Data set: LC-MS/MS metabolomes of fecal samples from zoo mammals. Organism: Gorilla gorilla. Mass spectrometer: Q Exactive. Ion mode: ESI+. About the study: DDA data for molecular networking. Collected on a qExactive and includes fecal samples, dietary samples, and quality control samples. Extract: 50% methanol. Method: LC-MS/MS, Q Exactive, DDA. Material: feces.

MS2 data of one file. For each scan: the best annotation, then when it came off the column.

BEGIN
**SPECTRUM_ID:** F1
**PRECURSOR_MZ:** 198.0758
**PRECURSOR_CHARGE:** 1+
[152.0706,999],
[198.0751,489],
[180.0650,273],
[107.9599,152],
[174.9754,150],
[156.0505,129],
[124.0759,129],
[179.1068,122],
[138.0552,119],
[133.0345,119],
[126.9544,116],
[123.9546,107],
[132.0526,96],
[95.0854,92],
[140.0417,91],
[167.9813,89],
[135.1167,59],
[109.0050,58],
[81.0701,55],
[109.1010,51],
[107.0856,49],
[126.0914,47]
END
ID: The ion is C9H12NO4+. tR 1.4 min.

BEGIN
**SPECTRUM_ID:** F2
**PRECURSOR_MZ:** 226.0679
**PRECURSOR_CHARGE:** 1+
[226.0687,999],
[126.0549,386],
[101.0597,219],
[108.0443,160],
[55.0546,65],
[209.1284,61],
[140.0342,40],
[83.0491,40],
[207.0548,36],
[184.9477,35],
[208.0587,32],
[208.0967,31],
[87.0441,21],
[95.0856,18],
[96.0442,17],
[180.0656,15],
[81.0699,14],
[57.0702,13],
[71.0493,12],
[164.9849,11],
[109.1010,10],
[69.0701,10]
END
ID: The ion is C8H13NNaO5+. Another ion of the same compound would help confirm this. tR 0.8 min.

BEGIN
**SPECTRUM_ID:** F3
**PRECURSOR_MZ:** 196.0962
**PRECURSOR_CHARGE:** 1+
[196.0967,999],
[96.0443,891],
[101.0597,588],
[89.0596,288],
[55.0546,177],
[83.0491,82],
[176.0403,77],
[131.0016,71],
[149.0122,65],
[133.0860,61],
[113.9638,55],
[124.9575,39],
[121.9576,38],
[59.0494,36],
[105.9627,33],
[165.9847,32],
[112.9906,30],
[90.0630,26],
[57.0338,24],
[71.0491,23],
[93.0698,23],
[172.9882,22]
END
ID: The ion is C10H14NO3+. tR 1.0 min.
Ranked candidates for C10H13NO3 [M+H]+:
  5-(4-oxo-1-pyridinyl)pentanoic acid, O=C(O)CCCCn1ccc(=O)cc1 (10%)
  O=C([O-])CCCC[n+]1cccc(O)c1 (in silico) (3%)
  other (87%)

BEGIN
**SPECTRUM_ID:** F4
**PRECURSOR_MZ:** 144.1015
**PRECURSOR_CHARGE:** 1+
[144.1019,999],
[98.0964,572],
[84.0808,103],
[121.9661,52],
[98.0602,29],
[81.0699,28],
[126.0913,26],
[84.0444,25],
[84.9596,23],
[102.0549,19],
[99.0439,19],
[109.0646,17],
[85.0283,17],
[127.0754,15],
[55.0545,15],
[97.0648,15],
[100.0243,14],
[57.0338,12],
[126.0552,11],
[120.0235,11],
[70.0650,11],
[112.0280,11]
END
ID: The ion is C7H14NO2+. tR 1.1 min.

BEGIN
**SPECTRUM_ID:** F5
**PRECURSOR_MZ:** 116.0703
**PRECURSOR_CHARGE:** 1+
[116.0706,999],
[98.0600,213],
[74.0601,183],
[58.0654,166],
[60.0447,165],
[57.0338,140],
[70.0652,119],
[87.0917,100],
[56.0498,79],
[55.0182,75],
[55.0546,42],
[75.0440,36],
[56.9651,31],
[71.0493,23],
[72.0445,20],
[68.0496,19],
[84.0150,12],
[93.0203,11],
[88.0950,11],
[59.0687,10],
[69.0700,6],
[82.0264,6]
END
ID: C5H10NO2+; most likely C5H9NO2 as [M+H]+. No structure assigned. tR 1.4 min.

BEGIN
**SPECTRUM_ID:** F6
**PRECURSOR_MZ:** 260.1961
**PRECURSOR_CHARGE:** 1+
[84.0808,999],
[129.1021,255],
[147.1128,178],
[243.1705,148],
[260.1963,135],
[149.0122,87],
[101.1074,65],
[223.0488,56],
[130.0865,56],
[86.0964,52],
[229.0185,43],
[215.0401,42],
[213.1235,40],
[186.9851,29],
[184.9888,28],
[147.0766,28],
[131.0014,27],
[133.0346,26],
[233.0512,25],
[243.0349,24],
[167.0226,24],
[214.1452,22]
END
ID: Tentative: H-Lys-Leu-OH (C12H25N3O3, [M+H]+), CC(C)CC(NC(=O)C(N)CCCCN)C(=O)O, or a close isomer. The spectrum does not separate it from Lysyl-Isoleucine (CCC(C)C(NC(=O)C(N)CCCCN)C(=O)O). tR 0.8 min.

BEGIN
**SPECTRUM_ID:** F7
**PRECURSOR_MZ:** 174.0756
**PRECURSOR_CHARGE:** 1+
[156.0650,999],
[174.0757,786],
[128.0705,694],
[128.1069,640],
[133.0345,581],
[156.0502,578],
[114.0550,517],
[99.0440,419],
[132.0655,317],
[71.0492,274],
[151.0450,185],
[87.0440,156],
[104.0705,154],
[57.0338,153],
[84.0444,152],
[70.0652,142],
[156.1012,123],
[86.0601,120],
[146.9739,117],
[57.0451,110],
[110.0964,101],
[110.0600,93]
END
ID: The ion is C7H12NO4+. tR 0.9 min.

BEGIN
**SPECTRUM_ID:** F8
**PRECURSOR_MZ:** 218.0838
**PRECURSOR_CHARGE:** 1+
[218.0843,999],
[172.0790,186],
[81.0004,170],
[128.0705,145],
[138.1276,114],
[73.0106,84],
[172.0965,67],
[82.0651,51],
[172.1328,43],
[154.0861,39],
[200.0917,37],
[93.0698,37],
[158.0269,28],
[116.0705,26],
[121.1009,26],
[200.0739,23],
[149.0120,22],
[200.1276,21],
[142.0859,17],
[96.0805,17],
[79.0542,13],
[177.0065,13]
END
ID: C9H16NO3S+; most likely C9H15NO3S as [M+H]+. No structure assigned. tR 0.9 min.

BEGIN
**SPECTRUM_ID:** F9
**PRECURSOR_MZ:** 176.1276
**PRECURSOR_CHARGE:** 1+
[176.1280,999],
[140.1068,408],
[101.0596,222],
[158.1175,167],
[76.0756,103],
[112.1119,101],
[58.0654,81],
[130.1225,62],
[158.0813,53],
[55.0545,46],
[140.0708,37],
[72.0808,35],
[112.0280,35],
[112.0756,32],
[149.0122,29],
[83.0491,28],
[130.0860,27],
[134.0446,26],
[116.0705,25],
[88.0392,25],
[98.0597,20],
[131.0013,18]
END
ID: C8H18NO3+; most likely C8H17NO3 as [M+H]+. No structure assigned. tR 0.9 min.
Ranked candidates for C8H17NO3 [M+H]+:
  5-(2-hydroxypropylamino)pentanoic acid, CC(O)CNCCCCC(=O)O (62%)
  other (38%)

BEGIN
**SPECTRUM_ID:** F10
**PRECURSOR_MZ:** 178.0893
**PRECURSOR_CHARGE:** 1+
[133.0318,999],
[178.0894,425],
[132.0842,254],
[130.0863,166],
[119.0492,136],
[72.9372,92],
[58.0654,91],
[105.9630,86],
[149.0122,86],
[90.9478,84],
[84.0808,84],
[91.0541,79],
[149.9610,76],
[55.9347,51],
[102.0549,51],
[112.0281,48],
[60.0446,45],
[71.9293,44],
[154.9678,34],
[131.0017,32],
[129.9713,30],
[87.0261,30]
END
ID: C7H16NO2S+; most likely C7H15NO2S as [M+H]+. No structure assigned. Likely class: Carboxylic acids and derivatives. tR 1.4 min.
Ranked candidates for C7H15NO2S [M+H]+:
  2-(ethylamino)-4-methylsulfanylbutanoic acid, CCNC(CCSC)C(=O)O (11%)
  other (89%)

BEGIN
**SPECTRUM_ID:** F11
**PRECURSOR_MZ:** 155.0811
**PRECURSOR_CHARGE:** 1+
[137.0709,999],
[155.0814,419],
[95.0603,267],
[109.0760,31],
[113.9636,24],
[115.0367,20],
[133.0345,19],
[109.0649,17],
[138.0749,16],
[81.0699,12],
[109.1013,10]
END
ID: The ion is C7H11N2O2+. tR 0.7 min.

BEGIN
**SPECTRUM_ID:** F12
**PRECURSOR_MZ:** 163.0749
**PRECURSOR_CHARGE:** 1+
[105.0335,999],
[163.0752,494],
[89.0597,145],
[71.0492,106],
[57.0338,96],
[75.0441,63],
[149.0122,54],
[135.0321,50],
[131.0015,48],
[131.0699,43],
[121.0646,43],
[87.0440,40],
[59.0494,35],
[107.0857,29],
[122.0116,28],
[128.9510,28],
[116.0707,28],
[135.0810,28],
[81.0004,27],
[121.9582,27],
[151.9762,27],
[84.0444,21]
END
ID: The ion is C10H11O2+. tR 0.8 min.

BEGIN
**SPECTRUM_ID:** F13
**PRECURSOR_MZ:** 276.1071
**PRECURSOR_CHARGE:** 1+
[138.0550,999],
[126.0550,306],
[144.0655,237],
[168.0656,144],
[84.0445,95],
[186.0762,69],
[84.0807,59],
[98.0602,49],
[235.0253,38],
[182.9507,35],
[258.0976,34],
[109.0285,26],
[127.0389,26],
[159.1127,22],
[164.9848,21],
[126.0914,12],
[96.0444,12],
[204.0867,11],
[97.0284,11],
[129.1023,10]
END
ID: The ion is C11H18NO7+. tR 1.5 min.

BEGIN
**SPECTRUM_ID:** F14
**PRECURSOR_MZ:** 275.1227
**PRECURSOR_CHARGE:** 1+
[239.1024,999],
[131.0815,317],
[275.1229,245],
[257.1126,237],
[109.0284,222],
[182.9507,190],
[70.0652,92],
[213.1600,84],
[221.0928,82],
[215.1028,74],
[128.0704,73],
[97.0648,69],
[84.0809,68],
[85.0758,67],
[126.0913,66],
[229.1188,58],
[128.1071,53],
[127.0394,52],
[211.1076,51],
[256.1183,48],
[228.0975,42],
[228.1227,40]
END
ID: C11H19N2O6+; most likely C11H18N2O6 as [M+H]+. No structure assigned. Likely class: Carboxylic acids and derivatives. tR 0.9 min.
Ranked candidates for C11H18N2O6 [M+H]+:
  CC(O)(CC(=O)O)CC(=O)NC1CCCN(O)C1=O (in silico) (6%)
  CC(O)(CC(=O)O)CC(=O)NN1CCCC1C(=O)O (in silico) (6%)
  other (88%)

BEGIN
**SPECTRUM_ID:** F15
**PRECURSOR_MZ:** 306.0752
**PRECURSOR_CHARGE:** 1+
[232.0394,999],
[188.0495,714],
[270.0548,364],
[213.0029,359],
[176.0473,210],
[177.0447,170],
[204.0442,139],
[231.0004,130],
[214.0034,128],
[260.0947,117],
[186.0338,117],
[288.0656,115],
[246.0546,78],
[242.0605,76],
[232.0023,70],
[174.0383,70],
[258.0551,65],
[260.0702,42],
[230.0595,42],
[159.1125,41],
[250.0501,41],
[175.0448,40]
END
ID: Best formula C18H11NO4 as [M+H]+; not identified further. tR 1.1 min.

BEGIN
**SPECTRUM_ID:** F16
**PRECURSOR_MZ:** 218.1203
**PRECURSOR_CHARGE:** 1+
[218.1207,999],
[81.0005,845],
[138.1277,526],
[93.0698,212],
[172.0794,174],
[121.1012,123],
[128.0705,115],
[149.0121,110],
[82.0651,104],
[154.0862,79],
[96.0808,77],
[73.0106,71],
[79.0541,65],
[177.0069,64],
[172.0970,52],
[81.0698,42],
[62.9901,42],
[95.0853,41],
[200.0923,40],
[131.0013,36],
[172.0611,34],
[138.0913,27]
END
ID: C10H20NO2S+; most likely C10H19NO2S as [M+H]+. No structure assigned. Likely class: Sulfonyls. tR 0.9 min.
Ranked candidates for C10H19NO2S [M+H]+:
  9-methylsulfonylnonanenitrile, CS(=O)(=O)CCCCCCCCC#N (46%)
  other (54%)

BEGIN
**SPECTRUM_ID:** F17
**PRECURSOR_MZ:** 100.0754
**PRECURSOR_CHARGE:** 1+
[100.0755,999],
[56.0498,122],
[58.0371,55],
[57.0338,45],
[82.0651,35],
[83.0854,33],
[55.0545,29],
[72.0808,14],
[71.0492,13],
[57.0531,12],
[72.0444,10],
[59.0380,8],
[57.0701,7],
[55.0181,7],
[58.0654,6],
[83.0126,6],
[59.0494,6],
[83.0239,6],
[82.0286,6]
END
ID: The ion is C5H10NO+. tR 0.8 min.
